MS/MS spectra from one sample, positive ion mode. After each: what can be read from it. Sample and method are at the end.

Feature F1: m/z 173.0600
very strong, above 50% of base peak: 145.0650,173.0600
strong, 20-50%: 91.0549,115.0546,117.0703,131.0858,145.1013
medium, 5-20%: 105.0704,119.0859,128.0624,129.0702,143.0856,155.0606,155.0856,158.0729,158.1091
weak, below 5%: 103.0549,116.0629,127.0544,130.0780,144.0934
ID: Composition C11H9O2+; not identified further. CE 27.5.
Annotated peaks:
m/z 91.0549 C7H7+ (C4H2O2 lost)
m/z 103.0549 C8H7+ (C3H2O2 lost)
m/z 115.0546 C9H7+ (C2H2O2 lost)
m/z 117.0703 C9H9+ (C2O2 lost)
m/z 127.0544 C10H7+ (CH2O2 lost)
m/z 128.0624 C10H8+•
m/z 129.0702 C10H9+ (CO2 lost)
m/z 145.0650 C10H9O+ (CO lost)
m/z 173.0600 C11H9O2+ precursor
Ranked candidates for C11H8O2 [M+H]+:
Menadione, CC1=CC(=O)c2ccccc2C1=O, p=26%
8-methylnaphthalene-1,2-dione, Cc1cccc2c1C(=O)C(=O)C=C2, p=5%
6-methylnaphthalene-1,2-dione, Cc1ccc2c(c1)C=CC(=O)C2=O, p=3%
other, p=66%

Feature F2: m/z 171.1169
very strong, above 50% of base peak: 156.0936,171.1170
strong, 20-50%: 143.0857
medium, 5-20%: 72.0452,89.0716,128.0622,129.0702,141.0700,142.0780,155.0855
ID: Composition C13H15+; not identified further. CE 27.5.
Annotated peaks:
m/z 128.0622 C10H8+•
m/z 129.0702 C10H9+ (C3H6 lost)
m/z 141.0700 C11H9+ (C2H6 lost)
m/z 143.0857 C11H11+ (C2H4 lost)
m/z 155.0855 C12H11+ (CH4 lost)
m/z 156.0936 C12H12+•
m/z 171.1170 C13H15+ precursor

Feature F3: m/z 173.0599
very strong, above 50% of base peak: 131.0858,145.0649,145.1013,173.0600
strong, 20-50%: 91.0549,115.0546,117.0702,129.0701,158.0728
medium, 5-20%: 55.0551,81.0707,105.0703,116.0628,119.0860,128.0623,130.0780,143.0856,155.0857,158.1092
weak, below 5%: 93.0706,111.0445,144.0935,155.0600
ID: Composition C11H9O2+; not identified further. CE 27.5.
Annotated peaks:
m/z 91.0549 C7H7+ (C4H2O2 lost)
m/z 115.0546 C9H7+ (C2H2O2 lost)
m/z 117.0702 C9H9+ (C2O2 lost)
m/z 128.0623 C10H8+•
m/z 129.0701 C10H9+ (CO2 lost)
m/z 145.0649 C10H9O+ (CO lost)
m/z 173.0600 C11H9O2+ precursor

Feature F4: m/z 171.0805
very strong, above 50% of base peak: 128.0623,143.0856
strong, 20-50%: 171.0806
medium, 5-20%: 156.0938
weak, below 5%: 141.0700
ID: Likely formula C12H10O ([M+H]+, ion C12H11O+). Class: Naphthalenes. CE 27.5.
Annotated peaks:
m/z 128.0623 C10H8+•
m/z 141.0700 C11H9+ (CH2O lost)
m/z 143.0856 C11H11+ (CO lost)
m/z 171.0806 C12H11O+ precursor

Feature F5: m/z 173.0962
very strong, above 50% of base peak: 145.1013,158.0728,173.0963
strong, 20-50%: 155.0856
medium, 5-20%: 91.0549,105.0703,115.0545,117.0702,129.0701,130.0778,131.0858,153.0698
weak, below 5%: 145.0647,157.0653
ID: Composition C12H13O+; not identified further. CE 27.5.
Annotated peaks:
m/z 91.0549 C7H7+ (C5H6O lost)
m/z 105.0703 C8H9+ (C4H4O lost)
m/z 115.0545 C9H7+ (C3H6O lost)
m/z 117.0702 C9H9+ (C3H4O lost)
m/z 129.0701 C10H9+ (C2H4O lost)
m/z 130.0778 C10H10+•
m/z 131.0858 C10H11+ (C2H2O lost)
m/z 145.0647 C10H9O+ (C2H4 lost)
m/z 145.1013 C11H13+ (CO lost)
m/z 155.0856 C12H11+ (H2O lost)
m/z 157.0653 C11H9O+ (CH4 lost)
m/z 158.0728 C11H10O+•
m/z 173.0963 C12H13O+ precursor

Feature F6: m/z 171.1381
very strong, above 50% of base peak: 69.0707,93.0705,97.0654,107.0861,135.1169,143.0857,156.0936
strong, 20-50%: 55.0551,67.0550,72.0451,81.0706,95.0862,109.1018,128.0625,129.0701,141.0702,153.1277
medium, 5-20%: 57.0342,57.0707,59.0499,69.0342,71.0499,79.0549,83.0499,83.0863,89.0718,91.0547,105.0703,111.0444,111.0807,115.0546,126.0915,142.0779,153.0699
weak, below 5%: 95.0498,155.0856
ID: Composition C10H19O2+; not identified further. CE 27.5.
Annotated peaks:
m/z 55.0551 C4H7+
m/z 57.0342 C3H5O+
m/z 57.0707 C4H9+
m/z 59.0499 C3H7O+
m/z 67.0550 C5H7+
m/z 69.0342 C4H5O+
m/z 69.0707 C5H9+
m/z 71.0499 C4H7O+
m/z 79.0549 C6H7+ (C4H12O2 lost)
m/z 81.0706 C6H9+ (C4H10O2 lost)
m/z 83.0499 C5H7O+ (C5H12O lost)
m/z 83.0863 C6H11+ (C4H8O2 lost)
m/z 91.0547 C7H7+ (C3H12O2 lost)
m/z 93.0705 C7H9+ (C3H10O2 lost)
m/z 95.0862 C7H11+ (C3H8O2 lost)
m/z 97.0654 C6H9O+ (C4H10O lost)
m/z 105.0703 C8H9+ (C2H10O2 lost)
m/z 107.0861 C8H11+ (C2H8O2 lost)
m/z 109.1018 C8H13+ (C2H6O2 lost)
m/z 111.0807 C7H11O+ (C3H8O lost)
m/z 135.1169 C10H15+ (2 H2O lost)
m/z 153.1277 C10H17O+ (H2O lost)

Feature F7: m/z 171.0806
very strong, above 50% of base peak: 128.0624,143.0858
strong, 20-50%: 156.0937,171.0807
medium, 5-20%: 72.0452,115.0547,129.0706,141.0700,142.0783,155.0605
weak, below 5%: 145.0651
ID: Likely formula C12H10O ([M+H]+, ion C12H11O+). Class: Naphthalenes. CE 27.5.
Annotated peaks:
m/z 115.0547 C9H7+ (C3H4O lost)
m/z 128.0624 C10H8+•
m/z 129.0706 C10H9+ (C2H2O lost)
m/z 141.0700 C11H9+ (CH2O lost)
m/z 143.0858 C11H11+ (CO lost)
m/z 145.0651 C10H9O+ (C2H2 lost)
m/z 171.0807 C12H11O+ precursor

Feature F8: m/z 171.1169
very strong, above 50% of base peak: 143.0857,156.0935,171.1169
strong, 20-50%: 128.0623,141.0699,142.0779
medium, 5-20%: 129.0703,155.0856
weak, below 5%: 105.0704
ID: Composition C13H15+; not identified further. CE 27.5.
Annotated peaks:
m/z 105.0704 C8H9+ (C5H6 lost)
m/z 128.0623 C10H8+•
m/z 129.0703 C10H9+ (C3H6 lost)
m/z 141.0699 C11H9+ (C2H6 lost)
m/z 142.0779 C11H10+•
m/z 143.0857 C11H11+ (C2H4 lost)
m/z 155.0856 C12H11+ (CH4 lost)
m/z 156.0935 C12H12+•
m/z 171.1169 C13H15+ precursor

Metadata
Species named by the depositors: Laurus nobilis
Mass spectrometer: Q Exactive
Dataset: Reference metabolome of Laurus nobilis, several tissues, redundant spectra removed
